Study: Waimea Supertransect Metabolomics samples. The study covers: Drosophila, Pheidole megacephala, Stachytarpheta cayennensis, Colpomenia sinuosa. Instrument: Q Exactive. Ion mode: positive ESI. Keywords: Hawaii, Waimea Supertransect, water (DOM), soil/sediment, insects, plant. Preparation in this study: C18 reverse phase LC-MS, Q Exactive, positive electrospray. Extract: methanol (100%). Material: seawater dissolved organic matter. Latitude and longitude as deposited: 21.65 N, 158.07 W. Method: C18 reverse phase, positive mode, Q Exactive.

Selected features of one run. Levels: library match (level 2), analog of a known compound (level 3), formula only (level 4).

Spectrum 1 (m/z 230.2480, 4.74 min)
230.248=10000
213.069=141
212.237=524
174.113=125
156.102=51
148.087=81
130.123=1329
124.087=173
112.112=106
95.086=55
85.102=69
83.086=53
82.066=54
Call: Ion C14H32NO+, likely [M+H]+ of C14H31NO; structure open.
Peaks: 230.248 = C14H32NO+ (precursor); 212.237 = C14H30N+ (H2O lost); 130.123 = C7H16NO+; 112.112 = C7H14N+; 95.086 = C7H11+; 85.102 = C6H13+; 83.086 = C6H11+

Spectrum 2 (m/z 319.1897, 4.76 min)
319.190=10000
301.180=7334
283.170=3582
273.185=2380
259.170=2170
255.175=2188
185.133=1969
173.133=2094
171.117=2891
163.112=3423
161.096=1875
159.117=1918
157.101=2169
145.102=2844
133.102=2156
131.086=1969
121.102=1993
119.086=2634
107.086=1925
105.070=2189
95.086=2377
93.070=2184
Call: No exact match. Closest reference: parthenolide, C=C1C(=O)OC2C1CCC(C)=CCCC1(C)OC21 ([M+H]+ 249.1485), shifted by +70.0419 (+C4H6O). So [M+H]+ of C19H26O4. The formula is firmer than the structure.
Peaks: 319.190 = C19H27O4+ (precursor); 301.180 = C19H25O3+ (H2O lost); 283.170 = C19H23O2+ (2 H2O lost); 273.185 = C18H25O2+ (CH2O2 lost); 259.170 = C17H23O2+ (C2H4O2 lost); 255.175 = C18H23O+ (CH2O2 + H2O lost); 185.133 = C14H17+; 171.117 = C13H15+; 163.112 = C11H15O+; 161.096 = C11H13O+; 159.117 = C12H15+; 157.101 = C12H13+; 145.102 = C11H13+; 133.102 = C10H13+; 131.086 = C10H11+; 121.102 = C9H13+; 119.086 = C9H11+; 107.086 = C8H11+; 105.070 = C8H9+; 95.086 = C7H11+; 93.070 = C7H9+

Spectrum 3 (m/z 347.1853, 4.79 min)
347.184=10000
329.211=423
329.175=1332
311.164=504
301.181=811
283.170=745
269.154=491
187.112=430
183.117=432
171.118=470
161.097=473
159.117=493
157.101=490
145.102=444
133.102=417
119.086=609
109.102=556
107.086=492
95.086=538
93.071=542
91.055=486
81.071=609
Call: No confident match or formula.

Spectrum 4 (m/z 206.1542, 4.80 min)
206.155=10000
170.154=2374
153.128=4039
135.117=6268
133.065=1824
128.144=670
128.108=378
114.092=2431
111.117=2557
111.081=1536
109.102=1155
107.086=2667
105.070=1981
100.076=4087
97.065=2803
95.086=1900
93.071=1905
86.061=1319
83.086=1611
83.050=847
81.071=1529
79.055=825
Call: Ion formula C13H20NO+; adduct and structure open. Likely class: Benzene and substituted derivatives.
Peaks: 206.155 = C13H20NO+ (precursor); 153.128 = C10H17O+ (C3H3N lost); 135.117 = C10H15+ (C3H5NO lost); 133.065 = C9H9O+ (C4H11N lost); 128.108 = C7H14NO+ (C6H6 lost); 114.092 = C6H12NO+ (C7H8 lost); 111.117 = C8H15+ (C5H5NO lost); 111.081 = C7H11O+ (C6H9N lost); 109.102 = C8H13+ (C5H7NO lost); 107.086 = C8H11+ (C5H9NO lost); 105.070 = C8H9+; 100.076 = C5H10NO+; 97.065 = C6H9O+; 95.086 = C7H11+; 93.071 = C7H9+; 86.061 = C4H8NO+; 83.086 = C6H11+; 83.050 = C5H7O+; 81.071 = C6H9+; 79.055 = C6H7+

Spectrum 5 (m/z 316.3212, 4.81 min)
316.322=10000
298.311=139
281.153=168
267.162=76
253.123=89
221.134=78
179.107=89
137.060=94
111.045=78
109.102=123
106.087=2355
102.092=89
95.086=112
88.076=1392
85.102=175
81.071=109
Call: Ion formula C19H42NO2+; adduct and structure open.
Peaks: 316.322 = C19H42NO2+ (precursor); 298.311 = C19H40NO+ (H2O lost); 109.102 = C8H13+; 95.086 = C7H11+; 85.102 = C6H13+; 81.071 = C6H9+

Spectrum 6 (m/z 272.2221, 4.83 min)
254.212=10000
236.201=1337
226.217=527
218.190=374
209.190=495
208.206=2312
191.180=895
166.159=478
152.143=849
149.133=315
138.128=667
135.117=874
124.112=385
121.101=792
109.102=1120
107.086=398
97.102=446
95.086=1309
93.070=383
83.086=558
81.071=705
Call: Ion C15H30NO3+, likely [M+H]+ of C15H29NO3; structure open.
Peaks: 254.212 = C15H28NO2+ (H2O lost); 236.201 = C15H26NO+ (2 H2O lost); 226.217 = C14H28NO+ (CH2O2 lost); 209.190 = C14H25O+ (CH5NO2 lost); 208.206 = C14H26N+ (CH2O2 + H2O lost); 191.180 = C14H23+ (CH7NO3 lost); 166.159 = C11H20N+; 152.143 = C10H18N+; 138.128 = C9H16N+; 135.117 = C10H15+; 121.101 = C9H13+; 109.102 = C8H13+; 97.102 = C7H13+; 95.086 = C7H11+; 83.086 = C6H11+; 81.071 = C6H9+
Chance of each structure for C15H29NO3 [M+H]+: 15-amino-15-oxopentadecanoic acid, NC(=O)CCCCCCCCCCCCCC(=O)O (in silico) 0.16; none of these 0.84

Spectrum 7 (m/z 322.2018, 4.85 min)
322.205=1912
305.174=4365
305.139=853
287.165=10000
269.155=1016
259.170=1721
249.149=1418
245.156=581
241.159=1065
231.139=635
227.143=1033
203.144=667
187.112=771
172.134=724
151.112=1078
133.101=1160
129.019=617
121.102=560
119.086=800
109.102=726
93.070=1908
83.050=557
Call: Ion C18H28NO4+, likely [M+NH4]+ of C18H24O4; structure open.
Peaks: 322.205 = C18H28NO4+ (precursor); 287.165 = C18H23O3+ (H2O + NH3 lost); 269.155 = C18H21O2+ (2 H2O + NH3 lost); 259.170 = C17H23O2+ (CH5NO2 lost); 249.149 = C15H21O3+ (C3H7NO lost); 241.159 = C17H21O+ (CH7NO3 lost); 231.139 = C15H19O2+ (C3H9NO2 lost); 227.143 = C16H19O+ (C2H9NO3 lost); 203.144 = C14H19O+; 187.112 = C13H15O+; 172.134 = C9H18NO2+; 151.112 = C10H15O+; 133.101 = C10H13+; 129.019 = C5H5O4+; 121.102 = C9H13+; 119.086 = C9H11+; 109.102 = C8H13+; 93.070 = C7H9+; 83.050 = C5H7O+
Chance of each structure for C18H24O4 [M+NH4]+: CC1=CC(=O)C(C)(CCC(=O)O)C2C3CC4CC12CC4(C)O3 0.14; CC(C=CC1(O)C(C)=C(C2CC2)C(=O)CC1(C)C)=CC(=O)O 0.13; C=CCC1=C(C)C(O)(C=CC(C)=CC(=O)O)C(C)(C)CC1=O 0.06; CC12CCC34CC3(CC(=O)O)C(=O)CCC4C1(C)CCC2=O 0.06; none of these 0.61

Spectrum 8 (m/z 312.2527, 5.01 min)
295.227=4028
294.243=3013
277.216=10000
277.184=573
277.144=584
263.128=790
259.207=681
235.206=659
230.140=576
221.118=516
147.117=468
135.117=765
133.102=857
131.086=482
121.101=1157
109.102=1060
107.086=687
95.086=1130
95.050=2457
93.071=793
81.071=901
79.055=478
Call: Ion formula C18H34NO3+; adduct and structure open.
Peaks: 295.227 = C18H31O3+ (NH3 lost); 294.243 = C18H32NO2+ (H2O lost); 277.216 = C18H29O2+ (H2O + NH3 lost); 259.207 = C18H27O+ (2 H2O + NH3 lost); 235.206 = C16H27O+ (C2H7NO2 lost); 147.117 = C11H15+; 135.117 = C10H15+; 133.102 = C10H13+; 131.086 = C10H11+; 121.101 = C9H13+; 109.102 = C8H13+; 107.086 = C8H11+; 95.086 = C7H11+; 95.050 = C6H7O+; 93.071 = C7H9+; 81.071 = C6H9+; 79.055 = C6H7+

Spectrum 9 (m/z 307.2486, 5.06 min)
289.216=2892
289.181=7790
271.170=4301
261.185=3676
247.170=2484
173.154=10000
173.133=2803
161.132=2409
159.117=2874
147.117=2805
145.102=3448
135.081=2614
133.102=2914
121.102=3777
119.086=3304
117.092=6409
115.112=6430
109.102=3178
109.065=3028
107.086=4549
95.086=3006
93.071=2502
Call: Ion C16H35O5+, likely [M+H]+ of C16H34O5; structure open. Likely class: Organooxygen compounds.
Peaks: 173.154 = C10H21O2+; 161.132 = C12H17+; 159.117 = C12H15+; 147.117 = C11H15+; 145.102 = C11H13+; 135.081 = C9H11O+; 133.102 = C10H13+; 121.102 = C9H13+; 119.086 = C9H11+; 117.092 = C6H13O2+; 115.112 = C7H15O+; 109.102 = C8H13+; 109.065 = C7H9O+; 107.086 = C8H11+; 95.086 = C7H11+; 93.071 = C7H9+
Chance of each structure for C16H34O5 [M+H]+: CCCCOCC(C)OCC(C)OCC(C)OCC(C)O 0.09; 2-[2-[2-(2-butoxypropoxy)propoxy]propoxy]propan-1-ol, CCCCOC(C)COC(C)COC(C)COC(C)CO 0.03; none of these 0.88

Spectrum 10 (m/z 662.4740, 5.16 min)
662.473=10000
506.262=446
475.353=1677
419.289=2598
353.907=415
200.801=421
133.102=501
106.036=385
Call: No confident match or formula.

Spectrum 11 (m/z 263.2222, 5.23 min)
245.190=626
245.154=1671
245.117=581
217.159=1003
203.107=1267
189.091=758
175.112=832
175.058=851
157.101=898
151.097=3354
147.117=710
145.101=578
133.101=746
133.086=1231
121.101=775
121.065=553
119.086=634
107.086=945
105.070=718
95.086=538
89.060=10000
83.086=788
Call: Ion C14H31O4+, likely [M+H]+ of C14H30O4; structure open. Likely class: Organooxygen compounds.
Peaks: 151.097 = C6H15O4+; 147.117 = C11H15+; 133.101 = C10H13+; 121.101 = C9H13+; 119.086 = C9H11+; 107.086 = C8H11+; 105.070 = C8H9+; 95.086 = C7H11+; 83.086 = C6H11+
Chance of each structure for C14H30O4 [M+H]+: 2-[2-(2-octoxyethoxy)ethoxy]ethanol, CCCCCCCCOCCOCCOCCO 0.14; none of these 0.86

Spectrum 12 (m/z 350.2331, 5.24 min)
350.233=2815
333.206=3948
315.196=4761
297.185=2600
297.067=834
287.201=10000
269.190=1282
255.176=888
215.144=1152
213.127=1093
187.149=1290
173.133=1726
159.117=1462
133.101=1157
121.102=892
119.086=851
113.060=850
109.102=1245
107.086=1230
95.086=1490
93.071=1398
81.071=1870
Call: Ion C20H32NO4+, likely [M+NH4]+ of C20H28O4; structure open.
Peaks: 350.233 = C20H32NO4+ (precursor); 333.206 = C20H29O4+ (NH3 lost); 315.196 = C20H27O3+ (H2O + NH3 lost); 287.201 = C19H27O2+ (CH5NO2 lost); 269.190 = C19H25O+ (CH7NO3 lost); 255.176 = C18H23O+ (C2H9NO3 lost); 215.144 = C15H19O+; 187.149 = C14H19+; 173.133 = C13H17+; 159.117 = C12H15+; 133.101 = C10H13+; 121.102 = C9H13+; 119.086 = C9H11+; 113.060 = C6H9O2+; 109.102 = C8H13+; 107.086 = C8H11+; 95.086 = C7H11+; 93.071 = C7H9+; 81.071 = C6H9+

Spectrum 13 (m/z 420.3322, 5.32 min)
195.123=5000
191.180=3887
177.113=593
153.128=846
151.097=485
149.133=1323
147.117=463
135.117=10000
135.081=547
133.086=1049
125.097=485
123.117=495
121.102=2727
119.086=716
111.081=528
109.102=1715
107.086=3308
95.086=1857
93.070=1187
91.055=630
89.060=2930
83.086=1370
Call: Ion C22H46NO6+, likely [M+NH4]+ of C22H42O6; structure open.
Peaks: 195.123 = C8H19O5+; 191.180 = C14H23+; 153.128 = C10H17O+; 151.097 = C6H15O4+; 149.133 = C11H17+; 147.117 = C11H15+; 135.117 = C10H15+; 135.081 = C9H11O+; 125.097 = C8H13O+; 123.117 = C9H15+; 121.102 = C9H13+; 119.086 = C9H11+; 111.081 = C7H11O+; 109.102 = C8H13+; 107.086 = C8H11+; 95.086 = C7H11+; 93.070 = C7H9+; 91.055 = C7H7+; 83.086 = C6H11+

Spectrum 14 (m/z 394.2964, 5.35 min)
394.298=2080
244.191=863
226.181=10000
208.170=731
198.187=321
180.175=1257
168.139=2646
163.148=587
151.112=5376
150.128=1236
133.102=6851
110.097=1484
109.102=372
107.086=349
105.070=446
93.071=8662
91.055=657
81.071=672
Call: Ion formula C23H40NO4+; adduct and structure open. Likely class: Fatty Acyls.
Peaks: 394.298 = C23H40NO4+ (precursor); 244.191 = C13H26NO3+; 226.181 = C13H24NO2+; 208.170 = C13H22NO+; 180.175 = C12H22N+; 168.139 = C10H18NO+; 151.112 = C10H15O+; 150.128 = C10H16N+; 133.102 = C10H13+; 110.097 = C7H12N+; 105.070 = C8H9+; 93.071 = C7H9+; 91.055 = C7H7+; 81.071 = C6H9+

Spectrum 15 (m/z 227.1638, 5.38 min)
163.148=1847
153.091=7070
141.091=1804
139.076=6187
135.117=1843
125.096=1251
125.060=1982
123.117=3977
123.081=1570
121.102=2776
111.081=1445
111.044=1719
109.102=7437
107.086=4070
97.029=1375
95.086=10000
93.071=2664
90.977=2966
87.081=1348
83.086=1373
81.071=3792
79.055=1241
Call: Ion C13H23O3+, likely [M+H]+ of C13H22O3; structure open.
Peaks: 163.148 = C12H19+ (CH2O2 + H2O lost); 153.091 = C9H13O2+ (C4H10O lost); 141.091 = C8H13O2+ (C5H10O lost); 139.076 = C8H11O2+ (C5H12O lost); 135.117 = C10H15+ (C3H8O3 lost); 125.096 = C8H13O+; 125.060 = C7H9O2+; 123.117 = C9H15+; 123.081 = C8H11O+; 121.102 = C9H13+; 111.081 = C7H11O+; 111.044 = C6H7O2+; 109.102 = C8H13+; 107.086 = C8H11+; 97.029 = C5H5O2+; 95.086 = C7H11+; 93.071 = C7H9+; 87.081 = C5H11O+; 83.086 = C6H11+; 81.071 = C6H9+; 79.055 = C6H7+

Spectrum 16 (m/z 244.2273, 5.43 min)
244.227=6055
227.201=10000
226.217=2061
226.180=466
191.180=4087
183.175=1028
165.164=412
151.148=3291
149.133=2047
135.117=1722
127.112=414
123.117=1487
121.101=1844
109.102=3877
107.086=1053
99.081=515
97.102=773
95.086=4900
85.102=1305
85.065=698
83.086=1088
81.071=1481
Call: Ion formula C14H30NO2+; adduct and structure open.
Peaks: 244.227 = C14H30NO2+ (precursor); 227.201 = C14H27O2+ (NH3 lost); 226.217 = C14H28NO+ (H2O lost); 191.180 = C14H23+ (2 H2O + NH3 lost); 183.175 = C12H23O+ (C2H7NO lost); 165.164 = C12H21+ (C2H9NO2 lost); 151.148 = C11H19+ (C3H11NO2 lost); 149.133 = C11H17+ (C3H13NO2 lost); 127.112 = C8H15O+; 123.117 = C9H15+; 121.101 = C9H13+; 109.102 = C8H13+; 107.086 = C8H11+; 99.081 = C6H11O+; 97.102 = C7H13+; 95.086 = C7H11+; 85.102 = C6H13+; 85.065 = C5H9O+; 83.086 = C6H11+; 81.071 = C6H9+

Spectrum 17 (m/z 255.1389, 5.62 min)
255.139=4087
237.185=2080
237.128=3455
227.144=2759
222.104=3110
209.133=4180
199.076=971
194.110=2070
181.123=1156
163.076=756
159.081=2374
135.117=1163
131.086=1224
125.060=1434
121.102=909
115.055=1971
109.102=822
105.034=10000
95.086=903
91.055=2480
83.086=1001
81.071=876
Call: Ion formula C17H19O2+; adduct and structure open.
Peaks: 255.139 = C17H19O2+ (precursor); 237.128 = C17H17O+ (H2O lost); 227.144 = C16H19O+ (CO lost); 222.104 = C16H14O+•; 209.133 = C16H17+ (CH2O2 lost); 199.076 = C13H11O2+ (C4H8 lost); 194.110 = C15H14+•; 163.076 = C10H11O2+ (C7H8 lost); 159.081 = C11H11O+ (C6H8O lost); 135.117 = C10H15+; 131.086 = C10H11+; 125.060 = C7H9O2+; 121.102 = C9H13+; 115.055 = C9H7+; 109.102 = C8H13+; 105.034 = C7H5O+; 95.086 = C7H11+; 91.055 = C7H7+; 83.086 = C6H11+; 81.071 = C6H9+

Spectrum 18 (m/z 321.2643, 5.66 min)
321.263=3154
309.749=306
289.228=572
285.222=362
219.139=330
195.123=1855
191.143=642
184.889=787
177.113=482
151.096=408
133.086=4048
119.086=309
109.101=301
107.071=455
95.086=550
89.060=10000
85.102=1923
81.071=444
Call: Ion C17H37O5+, likely [M+H]+ of C17H36O5; structure open. Likely class: Organooxygen compounds.
Peaks: 321.263 = C17H37O5+ (precursor); 195.123 = C8H19O5+; 151.096 = C6H15O4+; 107.071 = C4H11O3+; 95.086 = C7H11+; 85.102 = C6H13+; 81.071 = C6H9+
Chance of each structure for C17H36O5 [M+H]+: 2-[2-[2-(2-nonoxyethoxy)ethoxy]ethoxy]ethanol, CCCCCCCCCOCCOCCOCCOCCO 0.49; 2-[2-[2-[2-(7-methyloctoxy)ethoxy]ethoxy]ethoxy]ethanol, CC(C)CCCCCCOCCOCCOCCOCCO 0.04; 2-[2-[2-[2-(2-methyloctoxy)ethoxy]ethoxy]ethoxy]ethanol, CCCCCCC(C)COCCOCCOCCOCCO 0.04; 2-[2-[2-[2-(3-methyloctoxy)ethoxy]ethoxy]ethoxy]ethanol, CCCCCC(C)CCOCCOCCOCCOCCO 0.04; 2-[2-[2-[2-(6-methyloctoxy)ethoxy]ethoxy]ethoxy]ethanol, CCC(C)CCCCCOCCOCCOCCOCCO 0.03; none of these 0.36

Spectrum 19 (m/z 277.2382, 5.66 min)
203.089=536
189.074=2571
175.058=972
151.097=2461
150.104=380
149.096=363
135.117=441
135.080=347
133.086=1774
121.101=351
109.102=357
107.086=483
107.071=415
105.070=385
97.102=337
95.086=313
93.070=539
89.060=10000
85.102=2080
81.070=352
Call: Ion C15H33O4+, likely [M+H]+ of C15H32O4; structure open.
Peaks: 151.097 = C6H15O4+; 135.117 = C10H15+; 107.086 = C8H11+; 107.071 = C4H11O3+; 93.070 = C7H9+; 85.102 = C6H13+
Chance of each structure for C15H32O4 [M+H]+: 2-[2-(2-nonoxyethoxy)ethoxy]ethanol, CCCCCCCCCOCCOCCOCCO 0.16; none of these 0.84

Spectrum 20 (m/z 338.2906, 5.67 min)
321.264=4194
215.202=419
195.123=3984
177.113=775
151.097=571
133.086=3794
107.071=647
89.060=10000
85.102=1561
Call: Ion C17H40NO5+, likely [M+NH4]+ of C17H36O5; structure open. Likely class: Organooxygen compounds.
Peaks: 321.264 = C17H37O5+ (NH3 lost); 195.123 = C8H19O5+; 151.097 = C6H15O4+; 107.071 = C4H11O3+; 85.102 = C6H13+
Chance of each structure for C17H36O5 [M+NH4]+: 2-[2-[2-(2-nonoxyethoxy)ethoxy]ethoxy]ethanol, CCCCCCCCCOCCOCCOCCOCCO 0.34; 2-[2-[2-[2-(7-methyloctoxy)ethoxy]ethoxy]ethoxy]ethanol, CC(C)CCCCCCOCCOCCOCCOCCO 0.06; none of these 0.60

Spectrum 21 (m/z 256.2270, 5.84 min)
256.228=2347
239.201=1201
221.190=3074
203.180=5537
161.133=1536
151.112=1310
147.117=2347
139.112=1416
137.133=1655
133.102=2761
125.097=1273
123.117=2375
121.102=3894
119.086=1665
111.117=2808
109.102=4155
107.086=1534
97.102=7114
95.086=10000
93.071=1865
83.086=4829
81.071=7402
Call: Ion formula C15H30NO2+; adduct and structure open.
Peaks: 256.228 = C15H30NO2+ (precursor); 239.201 = C15H27O2+ (NH3 lost); 221.190 = C15H25O+ (H2O + NH3 lost); 203.180 = C15H23+ (2 H2O + NH3 lost); 161.133 = C12H17+ (C3H13NO2 lost); 139.112 = C9H15O+; 137.133 = C10H17+; 133.102 = C10H13+; 125.097 = C8H13O+; 123.117 = C9H15+; 121.102 = C9H13+; 119.086 = C9H11+; 111.117 = C8H15+; 109.102 = C8H13+; 107.086 = C8H11+; 97.102 = C7H13+; 95.086 = C7H11+; 93.071 = C7H9+; 83.086 = C6H11+; 81.071 = C6H9+

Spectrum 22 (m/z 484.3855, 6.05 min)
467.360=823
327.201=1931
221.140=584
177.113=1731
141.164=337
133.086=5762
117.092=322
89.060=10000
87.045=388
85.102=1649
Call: Ion C24H54NO8+, likely [M+NH4]+ of C24H50O8; structure open. Likely class: Organooxygen compounds.
Peaks: 467.360 = C24H51O8+ (NH3 lost); 221.140 = C10H21O5+; 177.113 = C8H17O4+; 133.086 = C6H13O3+; 89.060 = C4H9O2+; 85.102 = C6H13+
Chance of each structure for C24H50O8 [M+NH4]+: CCCCCCCCCCOCCOCCOCCOCCOCCOCCOCCO 0.56; none of these 0.44

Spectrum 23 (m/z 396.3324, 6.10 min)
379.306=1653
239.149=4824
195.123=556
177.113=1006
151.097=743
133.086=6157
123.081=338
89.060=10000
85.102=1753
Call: Ion C20H46NO6+, likely [M+NH4]+ of C20H42O6; structure open. Likely class: Organooxygen compounds.
Peaks: 379.306 = C20H43O6+ (NH3 lost); 239.149 = C10H23O6+; 195.123 = C8H19O5+; 177.113 = C8H17O4+; 151.097 = C6H15O4+; 133.086 = C6H13O3+; 89.060 = C4H9O2+; 85.102 = C6H13+
Chance of each structure for C20H42O6 [M+NH4]+: 2-[2-[2-[2-(2-decoxyethoxy)ethoxy]ethoxy]ethoxy]ethanol, CCCCCCCCCCOCCOCCOCCOCCOCCO 0.52; CCCCC(C)CCCCOCCOCCOCCOCCOCCO 0.06; CCCCCCC(C)CCOCCOCCOCCOCCOCCO 0.05; CC(C)CCCCCCCOCCOCCOCCOCCOCCO 0.04; CCCCCC(C)CCCOCCOCCOCCOCCOCCO 0.04; none of these 0.29

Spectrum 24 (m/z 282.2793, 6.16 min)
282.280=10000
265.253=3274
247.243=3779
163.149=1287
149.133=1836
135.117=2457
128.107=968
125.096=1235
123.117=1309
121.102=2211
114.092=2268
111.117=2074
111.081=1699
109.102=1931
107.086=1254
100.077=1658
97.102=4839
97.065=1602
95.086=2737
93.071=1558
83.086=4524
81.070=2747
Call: [M+H]+ of C18H35NO. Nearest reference: FA 18:1 amide; the fit is partial. Compound class: fatty acid amide.
Peaks: 282.280 = C18H36NO+ (precursor); 265.253 = C18H33O+ (NH3 lost); 247.243 = C18H31+ (H2O + NH3 lost); 149.133 = C11H17+; 135.117 = C10H15+; 128.107 = C7H14NO+; 125.096 = C8H13O+; 123.117 = C9H15+; 121.102 = C9H13+; 114.092 = C6H12NO+; 111.117 = C8H15+; 111.081 = C7H11O+; 109.102 = C8H13+; 107.086 = C8H11+; 100.077 = C5H10NO+; 97.102 = C7H13+; 97.065 = C6H9O+; 95.086 = C7H11+; 93.071 = C7H9+; 83.086 = C6H11+; 81.070 = C6H9+

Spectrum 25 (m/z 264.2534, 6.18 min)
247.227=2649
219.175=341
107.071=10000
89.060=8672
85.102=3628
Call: Ion C14H34NO3+, likely [M+NH4]+ of C14H30O3; structure open. Likely class: Organooxygen compounds.
Peaks: 247.227 = C14H31O3+ (NH3 lost); 107.071 = C4H11O3+; 85.102 = C6H13+
Chance of each structure for C14H30O3 [M+NH4]+: 2-(2-decoxyethoxy)ethanol, CCCCCCCCCCOCCOCCO 0.30; 2-[2-(8-methylnonoxy)ethoxy]ethanol, CC(C)CCCCCCCOCCOCCO 0.07; none of these 0.63
